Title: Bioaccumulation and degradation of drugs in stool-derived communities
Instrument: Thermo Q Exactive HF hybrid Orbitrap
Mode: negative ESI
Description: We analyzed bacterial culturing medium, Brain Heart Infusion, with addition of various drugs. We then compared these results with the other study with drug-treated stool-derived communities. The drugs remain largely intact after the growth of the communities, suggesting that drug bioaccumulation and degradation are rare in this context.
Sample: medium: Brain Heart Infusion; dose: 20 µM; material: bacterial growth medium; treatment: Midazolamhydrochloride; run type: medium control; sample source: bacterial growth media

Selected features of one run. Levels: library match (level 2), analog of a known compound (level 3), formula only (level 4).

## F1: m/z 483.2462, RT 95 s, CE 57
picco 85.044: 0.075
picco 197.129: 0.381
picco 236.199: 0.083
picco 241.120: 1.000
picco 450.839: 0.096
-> Composition C22H35N4O8-; not identified further. Likely class: Carboxylic acids and derivatives. Another ion of the same compound would help confirm this.
Peak formulas, by exact mass: 236.199: C15H26NO-; 197.129: C10H17N2O2-

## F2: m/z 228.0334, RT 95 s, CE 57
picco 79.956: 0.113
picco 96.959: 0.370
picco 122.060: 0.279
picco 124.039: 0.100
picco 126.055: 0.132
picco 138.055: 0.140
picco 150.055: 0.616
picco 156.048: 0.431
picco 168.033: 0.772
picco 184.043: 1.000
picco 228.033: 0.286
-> Ion C9H10NO4S-, likely [M-H]- of C9H11NO4S; structure open.
Peak formulas, by exact mass: 228.033: precursor; 184.043: C8H10NO2S- (CO2 lost); 156.048: C7H10NOS- (C2O3 lost); 150.055: C8H8NO2- (CH2O2S lost); 138.055: C7H8NO2- (C2H2O2S lost); 126.055: C6H8NO2-; 124.039: C6H6NO2-; 122.060: C7H8NO-; 96.959: HO4S-

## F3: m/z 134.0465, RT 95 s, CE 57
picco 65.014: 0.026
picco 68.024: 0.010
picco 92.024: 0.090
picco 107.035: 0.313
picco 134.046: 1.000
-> [M-H]- of Adenine (C5H5N5); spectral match. Nc1nc[nH]c2ncnc1-2 Regioisomers cannot be ruled out by MS2. Class: Organoheterocyclic compounds > Imidazopyrimidines.
Peak formulas, by exact mass: 134.046: precursor; 107.035: C4H3N4- (HCN lost); 92.024: C4H2N3- (CH2N2 lost); 65.014: C3HN2- (C2H3N3 lost)

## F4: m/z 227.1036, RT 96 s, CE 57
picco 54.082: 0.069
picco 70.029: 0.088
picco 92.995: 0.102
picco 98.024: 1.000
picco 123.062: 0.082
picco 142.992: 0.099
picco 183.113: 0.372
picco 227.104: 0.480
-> Ion C10H15N2O4-, likely [M-H]- of C10H16N2O4; structure open.
Peak formulas, by exact mass: 227.104: precursor; 183.113: C9H15N2O2- (CO2 lost); 98.024: C4H4NO2-; 70.029: C3H4NO-

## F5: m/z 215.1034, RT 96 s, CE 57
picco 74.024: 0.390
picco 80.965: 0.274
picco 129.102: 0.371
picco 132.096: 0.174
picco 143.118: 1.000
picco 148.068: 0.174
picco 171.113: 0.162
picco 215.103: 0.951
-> Ion C9H15N2O4-, likely [M-H]- of C9H16N2O4; structure open.
Peak formulas, by exact mass: 215.103: precursor; 171.113: C8H15N2O2- (CO2 lost); 143.118: C7H15N2O- (C2O3 lost); 129.102: C6H13N2O- (C3H2O3 lost); 74.024: C2H4NO2-

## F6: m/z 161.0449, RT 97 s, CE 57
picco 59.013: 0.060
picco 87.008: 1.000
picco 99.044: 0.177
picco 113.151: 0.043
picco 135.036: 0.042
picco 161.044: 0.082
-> Composition C6H9O5-; not identified further.
Peak formulas, by exact mass: 161.044: precursor; 99.044: C5H7O2- (CH2O3 lost); 87.008: C3H3O3- (C3H6O2 lost); 59.013: C2H3O2-

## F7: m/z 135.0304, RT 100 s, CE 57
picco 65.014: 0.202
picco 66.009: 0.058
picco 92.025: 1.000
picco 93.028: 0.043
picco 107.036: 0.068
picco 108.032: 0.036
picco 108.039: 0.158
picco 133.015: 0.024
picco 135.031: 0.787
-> Composition C5H3N4O-; not identified further.
Peak formulas, by exact mass: 135.031: precursor; 107.036: C4H3N4- (CO lost); 92.025: C4H2N3- (HNCO lost); 65.014: C3HN2- (C2H2N2O lost)

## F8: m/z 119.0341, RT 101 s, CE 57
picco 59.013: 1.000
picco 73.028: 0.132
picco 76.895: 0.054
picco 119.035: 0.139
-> Composition C4H7O4-; not identified further.
Peak formulas, by exact mass: 119.035: precursor; 73.028: C3H5O2- (CH2O2 lost); 59.013: C2H3O2- (C2H4O2 lost)

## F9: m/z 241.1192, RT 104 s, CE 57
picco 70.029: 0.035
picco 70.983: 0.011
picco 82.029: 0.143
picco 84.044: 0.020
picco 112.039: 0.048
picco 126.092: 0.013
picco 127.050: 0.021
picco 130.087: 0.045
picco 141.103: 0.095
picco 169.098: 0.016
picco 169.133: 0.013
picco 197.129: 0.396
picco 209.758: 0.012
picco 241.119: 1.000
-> Ion C11H17N2O4-, likely [M-H]- of C11H18N2O4; structure open. Likely class: Carboxylic acids and derivatives.
Peak formulas, by exact mass: 241.119: precursor; 197.129: C10H17N2O2- (CO2 lost); 169.098: C8H13N2O2- (C3H4O2 lost); 141.103: C7H13N2O-; 130.087: C6H12NO2-; 127.050: C5H7N2O2-; 112.039: C5H6NO2-; 84.044: C4H6NO-; 82.029: C4H4NO-; 70.029: C3H4NO-
Possible structures for C11H18N2O4 [M-H]- (probability): Pyroglutamylleucine, CC(C)CC(NC(=O)C1CCC(=O)N1)C(=O)O 0.41; PyroglutamylIsoleucine, CCC(C)C(NC(=O)C1CCC(=O)N1)C(=O)O 0.28; 2-[(5-oxopyrrolidine-2-carbonyl)amino]hexanoic acid, CCCCC(NC(=O)C1CCC(=O)N1)C(=O)O 0.05; other 0.26

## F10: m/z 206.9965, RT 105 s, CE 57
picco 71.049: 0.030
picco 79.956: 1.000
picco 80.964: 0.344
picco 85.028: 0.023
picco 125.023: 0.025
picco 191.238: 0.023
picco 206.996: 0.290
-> Ion C6H7O6S-, likely [M-H]- of C6H8O6S; structure open.
Peak formulas, by exact mass: 206.996: precursor; 80.964: HO3S-
Possible structures for C6H8O6S [M-H]- (probability): furaneol sulfate, CC1=C(OS(=O)(=O)O)C(=O)C(C)O1 0.10; 4.5-Dimethyl-3-hydroxy-2,5-dihydrofuran-2-one sulfate, CC1=C(OS(=O)(=O)O)C(=O)OC1C 0.08; other 0.82

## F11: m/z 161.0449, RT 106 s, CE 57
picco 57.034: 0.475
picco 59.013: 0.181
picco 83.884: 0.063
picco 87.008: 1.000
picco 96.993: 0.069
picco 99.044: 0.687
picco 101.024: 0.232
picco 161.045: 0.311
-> Composition C6H9O5-; not identified further.
Peak formulas, by exact mass: 161.045: precursor; 101.024: C4H5O3- (C2H4O2 lost); 99.044: C5H7O2- (CH2O3 lost); 96.993: C4HO3- (C2H8O2 lost); 87.008: C3H3O3- (C3H6O2 lost); 59.013: C2H3O2-; 57.034: C3H5O-

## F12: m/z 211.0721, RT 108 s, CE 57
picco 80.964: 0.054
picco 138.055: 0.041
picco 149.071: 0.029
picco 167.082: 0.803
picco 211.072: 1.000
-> Ion C9H11N2O4-, likely [M-H]- of C9H12N2O4; structure open.
Peak formulas, by exact mass: 211.072: precursor; 167.082: C8H11N2O2- (CO2 lost); 138.055: C7H8NO2- (C2H3NO2 lost)

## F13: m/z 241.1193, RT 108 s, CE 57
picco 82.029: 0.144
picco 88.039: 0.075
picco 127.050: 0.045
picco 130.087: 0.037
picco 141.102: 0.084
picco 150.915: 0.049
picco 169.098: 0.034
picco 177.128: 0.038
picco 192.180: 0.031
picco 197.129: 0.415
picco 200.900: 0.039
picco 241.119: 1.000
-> Ion C11H17N2O4-, likely [M-H]- of C11H18N2O4; structure open. Likely class: Carboxylic acids and derivatives.
Peak formulas, by exact mass: 241.119: precursor; 197.129: C10H17N2O2- (CO2 lost); 169.098: C8H13N2O2- (C3H4O2 lost); 141.102: C7H13N2O-; 130.087: C6H12NO2-; 127.050: C5H7N2O2-; 88.039: C3H6NO2-; 82.029: C4H4NO-
Possible structures for C11H18N2O4 [M-H]- (probability): Pyroglutamylleucine, CC(C)CC(NC(=O)C1CCC(=O)N1)C(=O)O 0.28; PyroglutamylIsoleucine, CCC(C)C(NC(=O)C1CCC(=O)N1)C(=O)O 0.10; other 0.62

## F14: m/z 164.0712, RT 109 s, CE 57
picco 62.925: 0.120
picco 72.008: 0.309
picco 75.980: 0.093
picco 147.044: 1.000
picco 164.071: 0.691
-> Ion C9H10NO2-, likely [M-H]- of C9H11NO2; structure open.
Peak formulas, by exact mass: 164.071: precursor; 147.044: C9H7O2- (NH3 lost); 72.008: C2H2NO2- (C7H8 lost)
Possible structures for C9H11NO2 [M-H]- (probability): Phenylalanine, NC(Cc1ccccc1)C(=O)O 0.41; other 0.59

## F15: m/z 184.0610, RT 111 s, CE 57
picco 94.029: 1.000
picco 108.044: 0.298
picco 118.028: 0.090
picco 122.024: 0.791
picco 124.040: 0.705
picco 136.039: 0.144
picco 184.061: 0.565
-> Composition C8H10NO4-; not identified further.
Peak formulas, by exact mass: 184.061: precursor; 136.039: C7H6NO2- (CH4O2 lost); 124.040: C6H6NO2- (C2H4O2 lost); 122.024: C6H4NO2- (C2H6O2 lost); 118.028: C7H4NO- (CH6O3 lost); 108.044: C6H6NO- (C2H4O3 lost); 94.029: C5H4NO- (C3H6O3 lost)

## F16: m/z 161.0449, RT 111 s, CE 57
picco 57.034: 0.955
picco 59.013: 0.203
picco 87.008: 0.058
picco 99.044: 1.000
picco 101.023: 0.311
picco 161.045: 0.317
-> Composition C6H9O5-; not identified further. Likely class: Fatty Acyls.
Peak formulas, by exact mass: 161.045: precursor; 101.023: C4H5O3- (C2H4O2 lost); 99.044: C5H7O2- (CH2O3 lost); 87.008: C3H3O3- (C3H6O2 lost); 59.013: C2H3O2-; 57.034: C3H5O-

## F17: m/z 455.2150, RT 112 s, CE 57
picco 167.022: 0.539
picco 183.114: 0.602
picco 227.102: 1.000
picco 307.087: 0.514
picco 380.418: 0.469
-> Composition C20H31N4O8-; not identified further. Another ion of the same compound would help confirm this.
Peak formulas, by exact mass: 307.087: C9H15N4O8-; 227.102: C10H15N2O4-; 183.114: C9H15N2O2-

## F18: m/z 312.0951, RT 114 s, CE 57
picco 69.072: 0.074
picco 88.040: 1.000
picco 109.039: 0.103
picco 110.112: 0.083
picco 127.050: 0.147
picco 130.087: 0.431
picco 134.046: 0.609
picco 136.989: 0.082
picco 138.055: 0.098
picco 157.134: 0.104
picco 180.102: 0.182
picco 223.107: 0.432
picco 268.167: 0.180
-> Composition C11H14N5O6-; not identified further.
Peak formulas, by exact mass: 138.055: C7H8NO2-; 127.050: C5H7N2O2-; 109.039: C5H5N2O-; 88.040: C3H6NO2-
